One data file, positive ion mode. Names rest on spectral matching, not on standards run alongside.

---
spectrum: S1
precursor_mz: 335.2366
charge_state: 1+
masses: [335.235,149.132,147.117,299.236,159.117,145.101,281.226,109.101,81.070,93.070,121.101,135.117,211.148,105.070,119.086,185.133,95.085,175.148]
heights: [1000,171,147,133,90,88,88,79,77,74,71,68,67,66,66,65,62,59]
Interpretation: Tentative composition C24H31O+. Possibly formed in the source. tR 4.9 min.
Peak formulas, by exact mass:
  m/z 81.070 C6H9+
  m/z 93.070 C7H9+
  m/z 95.085 C7H11+
  m/z 105.070 C8H9+
  m/z 109.101 C8H13+
  m/z 119.086 C9H11+
  m/z 121.101 C9H13+
  m/z 135.117 C10H15+
  m/z 145.101 C11H13+ loss of C13H18O
  m/z 147.117 C11H15+ loss of C13H16O
  m/z 149.132 C11H17+ loss of C13H14O
  m/z 159.117 C12H15+ loss of C12H16O
  m/z 175.148 C13H19+ loss of C11H12O
  m/z 185.133 C14H17+ loss of C10H14O
  m/z 211.148 C16H19+ loss of C8H12O
  m/z 281.226 C21H29+ loss of C3H2O
  m/z 335.235 C24H31O+ precursor

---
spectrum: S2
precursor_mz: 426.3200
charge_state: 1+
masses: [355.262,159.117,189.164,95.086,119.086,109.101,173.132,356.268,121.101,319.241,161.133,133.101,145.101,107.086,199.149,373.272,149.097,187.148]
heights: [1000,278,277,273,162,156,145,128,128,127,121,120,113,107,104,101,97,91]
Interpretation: Formula C24H40O5, ion [M+NH4]+. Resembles cholic acid (CC(CCC(=O)O)C1CCC2C3C(O)CC4CC(O)CCC4(C)C3CC(O)C12C) but not peak for peak; possibly an isomer. tR 4.9 min.
Peak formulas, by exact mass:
  m/z 95.086 C7H11+
  m/z 107.086 C8H11+
  m/z 109.101 C8H13+
  m/z 119.086 C9H11+
  m/z 121.101 C9H13+
  m/z 133.101 C10H13+
  m/z 145.101 C11H13+
  m/z 149.097 C10H13O+
  m/z 159.117 C12H15+
  m/z 161.133 C12H17+
  m/z 173.132 C13H17+
  m/z 187.148 C14H19+
  m/z 189.164 C14H21+
  m/z 199.149 C15H19+
  m/z 355.262 C24H35O2+ loss of H9NO3
  m/z 373.272 C24H37O3+ loss of 2 H2O + NH3

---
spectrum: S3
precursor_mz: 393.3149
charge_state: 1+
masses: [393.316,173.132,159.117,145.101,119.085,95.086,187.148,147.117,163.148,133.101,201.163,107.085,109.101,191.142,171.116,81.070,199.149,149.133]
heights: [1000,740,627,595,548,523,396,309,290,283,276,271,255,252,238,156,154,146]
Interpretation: The ion is C28H41O+. tR 5.0 min.
Peak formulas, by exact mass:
  m/z 81.070 C6H9+
  m/z 95.086 C7H11+
  m/z 107.085 C8H11+
  m/z 109.101 C8H13+
  m/z 119.085 C9H11+
  m/z 133.101 C10H13+
  m/z 145.101 C11H13+
  m/z 147.117 C11H15+
  m/z 149.133 C11H17+
  m/z 159.117 C12H15+
  m/z 163.148 C12H19+
  m/z 171.116 C13H15+
  m/z 173.132 C13H17+
  m/z 187.148 C14H19+
  m/z 199.149 C15H19+ loss of C13H22O
  m/z 201.163 C15H21+ loss of C13H20O
  m/z 393.316 C28H41O+ precursor

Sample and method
Organism or sample type: Rattus
Mass spectrometer: Q Exactive
Preparation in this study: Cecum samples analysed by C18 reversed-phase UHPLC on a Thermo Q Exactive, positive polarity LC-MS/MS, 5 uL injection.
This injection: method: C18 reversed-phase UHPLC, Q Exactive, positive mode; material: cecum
Data set: SEED - Rat Cecum
Tags: SEED, CMI, rat, cecum
MassIVE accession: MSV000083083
